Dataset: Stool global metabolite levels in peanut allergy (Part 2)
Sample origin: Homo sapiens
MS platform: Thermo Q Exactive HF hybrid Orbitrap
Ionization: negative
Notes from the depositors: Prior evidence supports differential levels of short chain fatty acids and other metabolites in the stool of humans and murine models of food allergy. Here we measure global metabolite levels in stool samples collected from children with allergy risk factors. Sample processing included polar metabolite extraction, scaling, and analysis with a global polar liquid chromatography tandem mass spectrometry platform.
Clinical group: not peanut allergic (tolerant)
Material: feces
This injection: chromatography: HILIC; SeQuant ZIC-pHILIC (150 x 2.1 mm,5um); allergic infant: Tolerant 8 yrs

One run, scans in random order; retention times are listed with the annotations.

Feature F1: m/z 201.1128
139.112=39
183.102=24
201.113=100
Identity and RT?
C10H18O4, seen as [M-H]-. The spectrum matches Sebacic acid, O=C(O)CCCCCCCCC(=O)O (MSI level 2). Belongs to Fatty Acyls. RT 458 s.
Fragment ions: 183.102 C10H15O3- (H2O lost); 201.113 precursor

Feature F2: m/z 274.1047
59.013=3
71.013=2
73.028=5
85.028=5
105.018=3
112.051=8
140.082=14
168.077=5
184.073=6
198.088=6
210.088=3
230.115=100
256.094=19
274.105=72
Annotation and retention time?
Likely formula C10H17N3O6 ([M-H]-, ion C10H16N3O6-). (p = 0.99). RT 618 s.
Fragment ions: 140.082 C6H10N3O- (C4H6O5 lost); 168.077 C7H10N3O2- (C3H6O4 lost); 184.073 C7H10N3O3- (C3H6O3 lost); 198.088 C8H12N3O3- (C2H4O3 lost); 230.115 C9H16N3O4- (CO2 lost); 256.094 C10H14N3O5- (H2O lost); 274.105 precursor

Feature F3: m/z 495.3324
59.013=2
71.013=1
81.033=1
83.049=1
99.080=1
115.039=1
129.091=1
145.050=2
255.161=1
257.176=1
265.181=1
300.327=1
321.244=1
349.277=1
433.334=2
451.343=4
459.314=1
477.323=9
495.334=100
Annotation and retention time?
Likely formula C28H48O7 ([M-H]-, ion C28H47O7-). (p = 0.96). RT 190 s.
Fragment ions: 145.050 C6H9O4-; 255.161 C14H23O4-; 257.176 C14H25O4-; 265.181 C16H25O3-; 321.244 C20H33O3- (C8H14O4 lost); 349.277 C22H37O3- (C6H10O4 lost); 433.334 C27H45O4- (CH2O3 lost); 451.343 C27H47O5- (CO2 lost); 459.314 C28H43O5- (2 H2O lost); 477.323 C28H45O6- (H2O lost); 495.334 precursor

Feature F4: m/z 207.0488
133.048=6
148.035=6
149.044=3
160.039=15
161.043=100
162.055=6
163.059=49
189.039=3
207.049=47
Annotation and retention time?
Level 4: C11H11O2S-. RT 455 s.
Fragment ions: 161.043 C10H9S- (CH2O2 lost); 163.059 C10H11S- (CO2 lost); 207.049 precursor

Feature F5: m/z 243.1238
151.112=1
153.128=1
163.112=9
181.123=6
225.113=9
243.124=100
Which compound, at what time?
Likely formula C12H20O5 ([M-H]-, ion C12H19O5-). (p = 0.99). RT 567 s.
Fragment ions: 153.128 C10H17O- (C2H2O4 lost); 163.112 C11H15O- (CH4O4 lost); 181.123 C11H17O2- (CH2O3 lost); 225.113 C12H17O4- (H2O lost); 243.124 precursor

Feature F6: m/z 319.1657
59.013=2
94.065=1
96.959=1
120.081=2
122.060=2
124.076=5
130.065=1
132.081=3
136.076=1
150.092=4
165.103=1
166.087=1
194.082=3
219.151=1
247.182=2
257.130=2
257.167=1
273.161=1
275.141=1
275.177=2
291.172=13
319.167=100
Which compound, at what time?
Ion formula C17H23N2O4-; adduct and structure open. (p = 0.99). RT 214 s.
Fragment ions: 120.081 C8H10N- (C9H13NO4 lost); 136.076 C8H10NO- (C9H13NO3 lost); 150.092 C9H12NO- (C8H11NO3 lost); 165.103 C9H13N2O- (C8H10O3 lost); 166.087 C9H12NO2- (C8H11NO2 lost); 194.082 C10H12NO3- (C7H11NO lost); 219.151 C13H19N2O- (C4H4O3 lost); 247.182 C15H23N2O- (C2O3 lost); 257.130 C15H17N2O2- (C2H6O2 lost); 257.167 C16H21N2O- (CH2O3 lost); 273.161 C16H21N2O2- (CH2O2 lost); 275.141 C15H19N2O3- (C2H4O lost); 275.177 C16H23N2O2- (CO2 lost); 291.172 C16H23N2O3- (CO lost); 319.167 precursor
